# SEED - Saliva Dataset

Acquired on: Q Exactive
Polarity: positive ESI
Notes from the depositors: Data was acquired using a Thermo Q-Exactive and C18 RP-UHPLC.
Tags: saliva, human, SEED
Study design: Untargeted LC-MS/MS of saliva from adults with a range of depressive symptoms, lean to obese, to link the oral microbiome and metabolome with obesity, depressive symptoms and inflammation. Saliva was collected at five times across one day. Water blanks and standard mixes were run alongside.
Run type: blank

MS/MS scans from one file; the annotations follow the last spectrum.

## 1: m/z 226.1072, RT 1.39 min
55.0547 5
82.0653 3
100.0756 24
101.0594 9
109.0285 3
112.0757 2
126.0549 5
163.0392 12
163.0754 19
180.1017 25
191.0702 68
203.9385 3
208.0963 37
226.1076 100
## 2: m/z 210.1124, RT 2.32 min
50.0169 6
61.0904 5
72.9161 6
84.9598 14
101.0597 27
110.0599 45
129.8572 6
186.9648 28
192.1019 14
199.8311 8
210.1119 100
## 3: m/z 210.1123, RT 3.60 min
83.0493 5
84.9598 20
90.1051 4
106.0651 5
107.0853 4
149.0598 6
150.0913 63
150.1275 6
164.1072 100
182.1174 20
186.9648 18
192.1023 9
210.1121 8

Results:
1 (226.1072): Likely formula C11H15NO4 ([M+H]+, ion C11H16NO4+).
Peak formulas, by exact mass: m/z 226.1076 precursor; m/z 208.0963 C11H14NO3+ (H2O lost); m/z 191.0702 C11H11O3+ (H2O + NH3 lost); m/z 180.1017 C10H14NO2+ (CH2O2 lost); m/z 163.0754 C10H11O2+ (CH5NO2 lost); m/z 163.0392 C9H7O3+ (C2H9NO lost); m/z 126.0549 C6H8NO2+; m/z 109.0285 C6H5O2+; m/z 101.0594 C5H9O2+; m/z 100.0756 C5H10NO+; m/z 82.0653 C5H8N+; m/z 55.0547 C4H7+
2 (210.1124): Likely formula C11H15NO3 ([M+H]+, ion C11H16NO3+).
Candidates for C11H15NO3 [M+H]+, with the chance of each: 5-(4-aminophenoxy)pentanoic acid, Nc1ccc(OCCCCC(=O)O)cc1 (0.07); CC(CCOc1ccc(N)cc1)C(=O)O (in silico) (0.03); something else (0.90)
Peak formulas, by exact mass: m/z 210.1119 precursor; m/z 192.1019 C11H14NO2+ (H2O lost); m/z 110.0599 C6H8NO+; m/z 101.0597 C5H9O2+
3 (210.1123): The ion is C11H16NO3+.
Peak formulas, by exact mass: m/z 210.1121 precursor; m/z 192.1023 C11H14NO2+ (H2O lost); m/z 182.1174 C10H16NO2+ (CO lost); m/z 164.1072 C10H14NO+ (CH2O2 lost); m/z 150.0913 C9H12NO+ (C2H4O2 lost); m/z 149.0598 C9H9O2+ (C2H7NO lost); m/z 107.0853 C8H11+; m/z 106.0651 C7H8N+; m/z 83.0493 C5H7O+
